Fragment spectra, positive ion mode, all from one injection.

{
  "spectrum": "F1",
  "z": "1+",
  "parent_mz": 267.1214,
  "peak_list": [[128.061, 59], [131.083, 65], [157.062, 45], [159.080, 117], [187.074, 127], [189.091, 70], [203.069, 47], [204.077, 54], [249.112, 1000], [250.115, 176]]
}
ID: Ion C14H19O5+, likely [M+H]+ of C14H18O5; structure open. Confidence 0.90. Observed at 2.6 min.

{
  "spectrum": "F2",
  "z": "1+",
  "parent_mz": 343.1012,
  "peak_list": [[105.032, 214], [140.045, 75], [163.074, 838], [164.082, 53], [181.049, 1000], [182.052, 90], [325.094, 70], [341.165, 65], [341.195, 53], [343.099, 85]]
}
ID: Ion formula C15H19O9+; adduct and structure open. Confidence 0.99. Observed at 2.7 min.

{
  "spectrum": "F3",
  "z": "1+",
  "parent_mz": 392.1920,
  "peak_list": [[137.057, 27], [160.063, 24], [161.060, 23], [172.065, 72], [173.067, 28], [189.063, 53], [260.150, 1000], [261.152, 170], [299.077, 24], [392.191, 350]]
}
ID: Ion C18H26N5O5+, likely [M+H]+ of C18H25N5O5; structure open. Likely class: Purine nucleosides. Confidence 0.94. Observed at 2.8 min.
Candidates for C18H25N5O5 [M+H]+, with the chance of each: CCCCCC(O)c1cnc2c3ncn(C4OC(CO)C(O)C4O)c3ncn12 (in silico) 0.19; CCCCCC(O)C#Cc1nc(N)c2ncn(C3OC(CO)C(O)C3O)c2n1 0.12; none of these 0.69

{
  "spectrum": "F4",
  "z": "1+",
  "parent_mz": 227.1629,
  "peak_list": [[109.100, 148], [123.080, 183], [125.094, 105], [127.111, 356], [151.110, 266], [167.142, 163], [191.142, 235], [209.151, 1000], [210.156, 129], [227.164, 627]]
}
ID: Ion C13H23O3+, likely [M+H]+ of C13H22O3; structure open. Confidence 0.94. Observed at 2.9 min.

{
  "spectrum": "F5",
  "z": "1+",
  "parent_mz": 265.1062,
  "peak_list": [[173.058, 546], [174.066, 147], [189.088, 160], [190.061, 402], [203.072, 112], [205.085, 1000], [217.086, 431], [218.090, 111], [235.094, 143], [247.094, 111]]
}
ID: Ion formula C14H17O5+; adduct and structure open. Confidence 1.00. Observed at 2.9 min.
Candidates for C14H16O5 [M+H]+, with the chance of each: COC(=O)C=CC=Cc1cc(OC)c(O)c(OC)c1 0.13; none of these 0.87

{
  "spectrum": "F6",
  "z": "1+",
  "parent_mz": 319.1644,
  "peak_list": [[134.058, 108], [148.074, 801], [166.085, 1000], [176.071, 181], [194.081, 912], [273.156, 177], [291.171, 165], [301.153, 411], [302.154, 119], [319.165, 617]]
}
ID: Ion C17H23N2O4+, likely [M+H]+ of C17H22N2O4; structure open. Confidence 0.94. Observed at 3.3 min.

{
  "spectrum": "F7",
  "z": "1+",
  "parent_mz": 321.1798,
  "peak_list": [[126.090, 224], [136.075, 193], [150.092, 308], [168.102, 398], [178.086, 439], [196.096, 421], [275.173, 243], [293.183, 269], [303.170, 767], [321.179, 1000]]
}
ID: Ion C17H25N2O4+, likely [M+H]+ of C17H24N2O4; structure open. Confidence 0.88. Observed at 3.3 min.

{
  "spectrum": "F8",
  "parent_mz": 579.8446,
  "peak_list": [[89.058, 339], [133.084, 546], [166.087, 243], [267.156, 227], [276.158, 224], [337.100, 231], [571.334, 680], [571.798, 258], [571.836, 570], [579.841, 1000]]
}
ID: Not annotated. Observed at 3.4 min.

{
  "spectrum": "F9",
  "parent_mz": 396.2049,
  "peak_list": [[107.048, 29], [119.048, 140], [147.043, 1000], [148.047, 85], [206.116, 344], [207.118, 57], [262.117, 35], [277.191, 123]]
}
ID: No annotation. Observed at 3.8 min.

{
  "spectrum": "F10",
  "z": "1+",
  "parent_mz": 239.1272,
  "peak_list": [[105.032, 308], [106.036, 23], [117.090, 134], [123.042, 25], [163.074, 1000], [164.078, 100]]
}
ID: Ion C13H19O4+, likely [M+H]+ of C13H18O4; structure open. Likely class: Benzene and substituted derivatives. Confidence 1.00. Observed at 4.0 min.
Candidates for C13H18O4 [M+H]+, with the chance of each: 1-(2-hydroxypropoxy)propan-2-yl benzoate, CC(O)COCC(C)OC(=O)c1ccccc1 0.30; 3-(3-hydroxypropoxy)propyl benzoate, O=C(OCCCOCCCO)c1ccccc1 0.12; 2-(2-hydroxypropoxy)propyl benzoate, CC(O)COC(C)COC(=O)c1ccccc1 0.06; 1-(1-hydroxypropan-2-yloxy)propan-2-yl benzoate, CC(CO)OCC(C)OC(=O)c1ccccc1 0.06; 2-(1-hydroxypropan-2-yloxy)propyl benzoate, CC(CO)OC(C)COC(=O)c1ccccc1 0.03; none of these 0.43

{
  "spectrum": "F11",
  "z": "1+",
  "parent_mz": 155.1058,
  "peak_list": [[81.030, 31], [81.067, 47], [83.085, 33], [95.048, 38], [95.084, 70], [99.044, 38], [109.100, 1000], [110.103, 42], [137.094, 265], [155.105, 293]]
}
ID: Ion C9H15O2+, likely [M+H]+ of C9H14O2; structure open. Confidence 0.98. Observed at 4.2 min.
Candidates for C9H14O2 [M+H]+, with the chance of each: 2-nonen-4-olide, CCCCCC1C=CC(=O)O1 0.43; 2-butan-2-yl-2,3-dihydropyran-6-one, CCC(C)C1CC=CC(=O)O1 0.05; 2-butyl-3-methyl-2H-furan-5-one, CCCCC1OC(=O)C=C1C 0.03; none of these 0.49

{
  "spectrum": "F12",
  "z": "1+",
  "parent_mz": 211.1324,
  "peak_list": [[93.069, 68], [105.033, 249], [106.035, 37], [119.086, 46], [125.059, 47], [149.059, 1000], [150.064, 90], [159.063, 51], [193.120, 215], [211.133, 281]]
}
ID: Ion C12H19O3+, likely [M+H]+ of C12H18O3; structure open. Confidence 0.92. Observed at 4.3 min.

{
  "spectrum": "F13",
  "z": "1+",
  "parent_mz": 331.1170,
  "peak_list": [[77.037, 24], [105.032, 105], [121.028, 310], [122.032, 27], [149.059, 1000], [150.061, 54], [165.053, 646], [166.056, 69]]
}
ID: Ion C18H19O6+, likely [M+H]+ of C18H18O6; structure open. Likely class: Benzene and substituted derivatives. Confidence 0.95. Observed at 4.5 min.
Candidates for C18H18O6 [M+H]+, with the chance of each: O=C(OCCOCCOC(=O)c1ccc(O)cc1)c1ccccc1 (in silico) 0.15; O=C(OCCOCCOC(=O)c1ccccc1O)c1ccccc1 (in silico) 0.03; none of these 0.82

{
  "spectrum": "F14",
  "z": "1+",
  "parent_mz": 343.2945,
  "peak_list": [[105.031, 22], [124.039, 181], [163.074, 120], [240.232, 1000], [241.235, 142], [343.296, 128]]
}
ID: Ion formula C19H39N2O3+; adduct and structure open. Likely class: Carboxylic acids and derivatives. Confidence 1.00. Observed at 4.5 min.

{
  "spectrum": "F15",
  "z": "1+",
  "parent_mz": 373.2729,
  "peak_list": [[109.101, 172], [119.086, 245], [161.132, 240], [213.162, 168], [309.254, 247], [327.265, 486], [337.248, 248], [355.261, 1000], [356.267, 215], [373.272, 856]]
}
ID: Ion formula C24H37O3+; adduct and structure open. Confidence 1.00. Observed at 4.7 min.

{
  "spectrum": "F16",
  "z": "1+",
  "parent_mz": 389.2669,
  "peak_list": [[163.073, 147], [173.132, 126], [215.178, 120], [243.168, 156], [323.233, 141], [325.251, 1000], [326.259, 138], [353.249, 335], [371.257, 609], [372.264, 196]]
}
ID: Ion formula C24H37O4+; adduct and structure open. Confidence 0.98. Observed at 4.9 min.
Candidates for C24H36O4 [M+H]+, with the chance of each: 3,12-Diketocholanic acid, CC(CCC(=O)O)C1CCC2C3CCC4CC(=O)CCC4(C)C3CC(=O)C12C 0.11; none of these 0.89

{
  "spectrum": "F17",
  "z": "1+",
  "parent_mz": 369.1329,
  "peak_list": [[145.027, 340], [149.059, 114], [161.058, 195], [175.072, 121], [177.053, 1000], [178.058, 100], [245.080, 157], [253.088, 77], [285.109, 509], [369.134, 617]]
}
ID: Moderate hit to curcumin, COc1cc(C=CC(=O)CC(=O)C=Cc2ccc(O)c(OC)c2)ccc1O; C21H20O6 as [M+H]+. The formula is firmer than the structure. Could also be COc1ccc(C=CC(=O)CC(=O)C=Cc2cccc(O)c2OC)cc1O. (Phenylpropanoids and polyketides > Diarylheptanoids). Observed at 4.9 min.

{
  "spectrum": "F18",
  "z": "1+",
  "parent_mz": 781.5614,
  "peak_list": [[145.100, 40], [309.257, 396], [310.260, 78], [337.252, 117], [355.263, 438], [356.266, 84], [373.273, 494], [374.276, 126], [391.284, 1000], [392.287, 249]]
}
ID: Ion formula C48H77O8+; adduct and structure open. Likely class: Steroids and steroid derivatives. Confidence 1.00. Observed at 4.9 min.

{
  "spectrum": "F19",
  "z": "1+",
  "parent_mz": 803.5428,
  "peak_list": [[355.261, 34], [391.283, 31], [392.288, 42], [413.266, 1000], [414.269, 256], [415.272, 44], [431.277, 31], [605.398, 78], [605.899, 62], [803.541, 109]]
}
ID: Ion formula C48H76NaO8+; adduct and structure open. Likely class: Steroids and steroid derivatives. Confidence 1.00. Observed at 4.9 min.

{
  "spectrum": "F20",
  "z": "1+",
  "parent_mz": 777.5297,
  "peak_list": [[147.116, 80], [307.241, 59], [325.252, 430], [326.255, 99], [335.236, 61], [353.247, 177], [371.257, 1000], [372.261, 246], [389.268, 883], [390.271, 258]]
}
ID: Ion formula C48H73O8+; adduct and structure open. Confidence 1.00. Observed at 5.0 min.

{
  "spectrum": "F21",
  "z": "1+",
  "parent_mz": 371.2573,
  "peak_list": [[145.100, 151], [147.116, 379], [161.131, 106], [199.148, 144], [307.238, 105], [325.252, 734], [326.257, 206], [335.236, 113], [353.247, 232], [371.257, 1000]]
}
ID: Ion formula C24H35O3+; adduct and structure open. Likely class: Steroids and steroid derivatives. Confidence 1.00. May be an in-source fragment of F20. Observed at 5.0 min.

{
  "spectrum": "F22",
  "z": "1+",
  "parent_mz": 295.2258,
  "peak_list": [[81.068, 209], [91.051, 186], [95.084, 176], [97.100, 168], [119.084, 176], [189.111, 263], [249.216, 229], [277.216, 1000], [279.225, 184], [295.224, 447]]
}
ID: Ion formula C18H31O3+; adduct and structure open. Confidence 1.00. Observed at 5.1 min.

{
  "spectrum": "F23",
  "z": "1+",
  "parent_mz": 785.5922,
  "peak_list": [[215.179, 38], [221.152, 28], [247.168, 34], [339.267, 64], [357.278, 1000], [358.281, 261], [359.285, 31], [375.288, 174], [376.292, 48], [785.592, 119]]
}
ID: Ion formula C48H81O8+; adduct and structure open. Confidence 1.00. Observed at 5.3 min.
Candidates for C24H40O4 [2M+H]+, with the chance of each: ChenoDeoxyCholic acid, CC(CCC(=O)O)C1CCC2C3C(O)CC4CC(O)CCC4(C)C3CCC12C 0.30; Hyodeoxycholic acid, CC(CCC(=O)O)C1CCC2C3CC(O)C4CC(O)CCC4(C)C3CCC12C 0.06; none of these 0.64

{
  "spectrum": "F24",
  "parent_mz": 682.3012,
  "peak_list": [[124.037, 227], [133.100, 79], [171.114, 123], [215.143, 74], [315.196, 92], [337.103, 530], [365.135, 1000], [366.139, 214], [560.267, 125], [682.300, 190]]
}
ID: No annotation. Observed at 5.4 min.

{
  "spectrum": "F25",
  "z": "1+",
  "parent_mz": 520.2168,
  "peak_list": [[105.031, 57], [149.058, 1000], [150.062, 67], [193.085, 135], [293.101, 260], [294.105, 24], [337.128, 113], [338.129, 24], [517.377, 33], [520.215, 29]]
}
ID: Ion C26H34NO10+, likely [M+NH4]+ of C26H30O10; structure open. Likely class: Benzene and substituted derivatives. Confidence 0.94. Observed at 5.4 min.
Candidates for C26H30O10 [M+NH4]+, with the chance of each: O=C(CCC(=O)OCCOCCOC(=O)c1ccccc1)OCCOCCOC(=O)c1ccccc1 (in silico) 0.23; none of these 0.77

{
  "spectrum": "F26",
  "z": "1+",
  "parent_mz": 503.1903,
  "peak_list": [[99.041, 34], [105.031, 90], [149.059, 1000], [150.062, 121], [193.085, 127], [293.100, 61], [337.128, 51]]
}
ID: Ion C26H31O10+, likely [M+H]+ of C26H30O10; structure open. Likely class: Benzene and substituted derivatives. Confidence 0.99. Observed at 5.4 min.
Candidates for C26H30O10 [M+H]+, with the chance of each: O=C(CCC(=O)OCCOCCOC(=O)c1ccccc1)OCCOCCOC(=O)c1ccccc1 (in silico) 0.22; none of these 0.78

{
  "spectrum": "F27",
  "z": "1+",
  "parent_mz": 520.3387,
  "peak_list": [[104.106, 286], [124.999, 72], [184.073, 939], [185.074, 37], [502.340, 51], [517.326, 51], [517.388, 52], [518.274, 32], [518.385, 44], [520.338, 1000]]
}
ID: Lipid: LPC 18:2 (C26H50NO7P, [M+H]+). Double-bond position and branching are not determined. Observed at 5.5 min.

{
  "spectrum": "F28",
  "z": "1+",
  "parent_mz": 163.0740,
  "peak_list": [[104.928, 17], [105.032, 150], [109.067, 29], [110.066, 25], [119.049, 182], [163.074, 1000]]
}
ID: Ion formula C10H11O2+; adduct and structure open. Confidence 1.00. Observed at 5.6 min.

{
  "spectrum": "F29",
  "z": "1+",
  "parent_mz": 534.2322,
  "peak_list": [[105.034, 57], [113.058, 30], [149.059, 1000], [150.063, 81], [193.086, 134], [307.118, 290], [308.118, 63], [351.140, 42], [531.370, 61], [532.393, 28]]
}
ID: Ion formula C27H36NO10+; adduct and structure open. Likely class: Benzene and substituted derivatives. Confidence 0.98. Observed at 5.6 min.

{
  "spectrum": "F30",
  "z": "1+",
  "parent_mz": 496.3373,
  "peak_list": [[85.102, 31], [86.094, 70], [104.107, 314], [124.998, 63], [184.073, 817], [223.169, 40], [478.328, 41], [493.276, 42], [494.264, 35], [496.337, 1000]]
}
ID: [M+H]+ of LPC 16:0, C24H50NO7P (rule-based lipid annotation). The spectrum gives chain length, not branching or attachment site. Observed at 5.8 min.

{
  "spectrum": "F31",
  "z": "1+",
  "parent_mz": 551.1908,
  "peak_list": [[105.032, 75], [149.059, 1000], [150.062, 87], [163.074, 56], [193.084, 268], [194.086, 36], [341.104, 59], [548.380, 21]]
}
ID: Ion C30H31O10+, likely [M+H]+ of C30H30O10; structure open. Likely class: Benzene and substituted derivatives. Confidence 0.98. Observed at 5.9 min.
Candidates for C30H30O10 [M+H]+, with the chance of each: O=C(OCCOCCOC(=O)c1ccccc1C(=O)OCCOCCOC(=O)c1ccccc1)c1ccccc1 (in silico) 0.22; none of these 0.78

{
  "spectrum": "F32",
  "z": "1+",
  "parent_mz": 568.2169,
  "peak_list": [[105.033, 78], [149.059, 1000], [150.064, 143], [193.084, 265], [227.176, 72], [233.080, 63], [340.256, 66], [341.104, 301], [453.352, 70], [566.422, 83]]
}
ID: Ion formula C30H34NO10+; adduct and structure open. Likely class: Benzene and substituted derivatives. Confidence 0.99. Observed at 5.9 min.

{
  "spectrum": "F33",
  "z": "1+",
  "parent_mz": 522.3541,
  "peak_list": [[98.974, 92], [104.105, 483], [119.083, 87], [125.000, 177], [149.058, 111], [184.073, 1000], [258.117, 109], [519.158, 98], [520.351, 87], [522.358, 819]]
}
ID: [M+H]+ of LPC 18:1, C26H52NO7P (rule-based lipid annotation). The chain is known only by its carbons and double bonds. Observed at 5.9 min.

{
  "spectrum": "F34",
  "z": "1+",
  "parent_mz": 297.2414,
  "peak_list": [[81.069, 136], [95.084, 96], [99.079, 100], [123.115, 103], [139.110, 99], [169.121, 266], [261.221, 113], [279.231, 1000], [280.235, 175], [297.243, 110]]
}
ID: Ion formula C18H33O3+; adduct and structure open. Confidence 1.00. Observed at 6.2 min.

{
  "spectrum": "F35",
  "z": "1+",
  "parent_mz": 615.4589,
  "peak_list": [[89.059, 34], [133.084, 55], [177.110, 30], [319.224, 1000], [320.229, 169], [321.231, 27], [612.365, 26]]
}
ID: Ion formula C36H64NaO6+; adduct and structure open. Confidence 0.96. Observed at 6.3 min.

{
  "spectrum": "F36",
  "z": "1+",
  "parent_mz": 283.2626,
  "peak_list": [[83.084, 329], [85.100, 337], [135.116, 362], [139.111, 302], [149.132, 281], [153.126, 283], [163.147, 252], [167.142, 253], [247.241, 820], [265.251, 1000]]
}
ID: Ion formula C18H35O2+; adduct and structure open. Confidence 1.00. Observed at 6.4 min.

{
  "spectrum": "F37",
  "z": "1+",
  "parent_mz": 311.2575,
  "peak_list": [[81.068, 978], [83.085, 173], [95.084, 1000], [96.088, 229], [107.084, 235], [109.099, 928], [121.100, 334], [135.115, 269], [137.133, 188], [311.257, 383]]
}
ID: Ion formula C19H35O3+; adduct and structure open. Likely class: Fatty Acyls. Confidence 1.00. Observed at 6.4 min.

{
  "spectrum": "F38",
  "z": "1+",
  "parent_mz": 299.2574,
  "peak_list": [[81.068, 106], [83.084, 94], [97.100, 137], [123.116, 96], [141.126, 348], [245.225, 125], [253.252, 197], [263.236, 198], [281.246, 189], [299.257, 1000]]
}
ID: Ion formula C18H35O3+; adduct and structure open. Likely class: Fatty Acyls. Confidence 1.00. Observed at 6.5 min.

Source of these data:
Species: Homo sapiens
Instrument: maXis
Study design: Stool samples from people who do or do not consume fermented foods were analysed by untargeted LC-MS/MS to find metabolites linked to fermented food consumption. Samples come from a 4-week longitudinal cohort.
Material: feces
Project: Danone fermentation study
Tags: fecal, fermentation, fermented foods
Repository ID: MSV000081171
